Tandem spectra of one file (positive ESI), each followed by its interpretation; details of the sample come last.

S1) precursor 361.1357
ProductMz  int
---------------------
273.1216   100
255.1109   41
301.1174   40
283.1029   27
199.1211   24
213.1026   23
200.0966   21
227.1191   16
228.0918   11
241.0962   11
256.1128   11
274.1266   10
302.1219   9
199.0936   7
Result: C18H21N2O6+; most likely C18H20N2O6 as [M+H]+. No structure assigned. Confidence 0.93. RT = 184 s.
Chance of each structure for C18H20N2O6 [M+H]+: CC1=C(CCC(=O)O)C(=Cc2[nH]c(C=O)c(C)c2CCC(=O)O)NC1=O (in silico): 0.09 | Cc1c(-c2[nH]c(C=O)c(CCC(=O)O)c2C)[nH]c(C=O)c1CCC(=O)O (in silico): 0.03 | Cc1c(C=O)[nH]c(-c2[nH]c(C=O)c(C)c2CCC(=O)O)c1CCC(=O)O (in silico): 0.03 | other: 0.85
Peaks: 213.1026: C13H13N2O+ | 241.0962: C14H13N2O2+ | 255.1109: C12H17NO5+• | 273.1216: C15H17N2O3+ | 301.1174: C16H17N2O4+

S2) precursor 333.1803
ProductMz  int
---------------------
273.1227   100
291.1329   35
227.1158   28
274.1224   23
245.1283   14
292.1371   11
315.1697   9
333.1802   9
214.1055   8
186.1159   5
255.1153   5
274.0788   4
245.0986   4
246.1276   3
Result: C18H25N2O4+; most likely C18H24N2O4 as [M+H]+. No structure assigned. Confidence 0.96. RT = 202 s.
Peaks: 227.1158: C11H17NO4+• | 245.1283: C14H17N2O2+ | 273.1227: C15H17N2O3+ | 291.1329: C15H19N2O4+ | 315.1697: C18H23N2O3+ | 333.1802: C18H25N2O4+ precursor

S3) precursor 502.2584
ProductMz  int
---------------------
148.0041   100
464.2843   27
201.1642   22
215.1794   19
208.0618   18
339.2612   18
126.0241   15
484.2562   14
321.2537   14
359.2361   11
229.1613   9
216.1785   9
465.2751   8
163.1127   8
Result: Ion formula C26H41NNaO5S+; adduct and structure open. This ion alone may not settle the call. Confidence 0.98. RT = 299 s.
Peaks: 148.0041: C2H7NNaO3S+ | 201.1642: C15H21+ | 215.1794: C16H23+ | 216.1785: C12H26NS+ | 229.1613: C13H25OS+ | 359.2361: C21H36NaOS+

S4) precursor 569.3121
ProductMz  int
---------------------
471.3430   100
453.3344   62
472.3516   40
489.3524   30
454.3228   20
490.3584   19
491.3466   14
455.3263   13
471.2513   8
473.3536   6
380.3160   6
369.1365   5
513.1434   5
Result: C28H50NaO8S+; most likely C28H50O8S as [M+Na]+. No structure assigned. Confidence 0.93. RT = 311 s.
Peaks: 453.3344: C25H50NaO3S+ | 471.3430: C28H48NaO4+ | 472.3516: C28H49NaO4+• | 489.3524: C28H50NaO5+

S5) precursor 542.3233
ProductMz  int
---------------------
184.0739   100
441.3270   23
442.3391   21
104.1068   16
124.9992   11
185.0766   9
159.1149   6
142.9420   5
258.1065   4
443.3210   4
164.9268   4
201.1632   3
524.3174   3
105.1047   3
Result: lysophosphatidylcholine; LPC 20:5; C28H48NO7P; [M+H]+. RT = 333 s.
Peaks: 104.1068: C5H14NO+ | 124.9992: C2H6O4P+ | 184.0739: C5H15NO4P+

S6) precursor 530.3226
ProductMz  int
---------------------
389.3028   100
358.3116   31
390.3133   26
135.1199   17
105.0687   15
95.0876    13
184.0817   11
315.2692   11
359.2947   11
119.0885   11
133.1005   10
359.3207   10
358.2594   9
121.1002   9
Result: lysophosphatidylethanolamine; LPE 22:4; C27H48NO7P; [M+H]+. RT = 366 s.
Peaks: 121.1002: C9H13+ | 133.1005: C10H13+ | 315.2692: C22H35O+ | 358.3116: C24H40NO+ | 359.2947: C24H39O2+ | 389.3028: C25H41O3+ | 390.3133: C21H45NO3P+

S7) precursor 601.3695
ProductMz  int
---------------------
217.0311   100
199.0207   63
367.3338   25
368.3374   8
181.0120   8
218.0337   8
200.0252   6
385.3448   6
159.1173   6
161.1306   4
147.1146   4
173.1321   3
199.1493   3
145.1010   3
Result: C33H54NaO8+; most likely C33H54O8 as [M+Na]+. No structure assigned. Confidence 0.91. RT = 395 s.
Peaks: 159.1173: C12H15+ | 181.0120: C8H5O5+ | 199.0207: C6H8NaO6+ | 217.0311: C6H10NaO7+

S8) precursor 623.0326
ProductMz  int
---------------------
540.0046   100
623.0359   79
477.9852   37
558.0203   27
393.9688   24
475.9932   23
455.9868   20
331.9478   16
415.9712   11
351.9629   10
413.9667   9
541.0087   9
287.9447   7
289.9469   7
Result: No confident match or formula. RT = 446 s

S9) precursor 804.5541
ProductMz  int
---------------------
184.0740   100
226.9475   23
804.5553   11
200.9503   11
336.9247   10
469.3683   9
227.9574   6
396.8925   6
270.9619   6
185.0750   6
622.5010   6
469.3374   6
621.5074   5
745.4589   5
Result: Fragments are those of a phosphatidylcholine. Mass fits PC 38:7, C46H78NO8P, as [M+H]+. RT = 531 s.
Peaks: 184.0740: C5H15NO4P+ | 469.3683: C31H49O3+ | 804.5553: C46H79NO8P+ precursor

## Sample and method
Source given for the study: animalia
Acquired on: maXis
Preparation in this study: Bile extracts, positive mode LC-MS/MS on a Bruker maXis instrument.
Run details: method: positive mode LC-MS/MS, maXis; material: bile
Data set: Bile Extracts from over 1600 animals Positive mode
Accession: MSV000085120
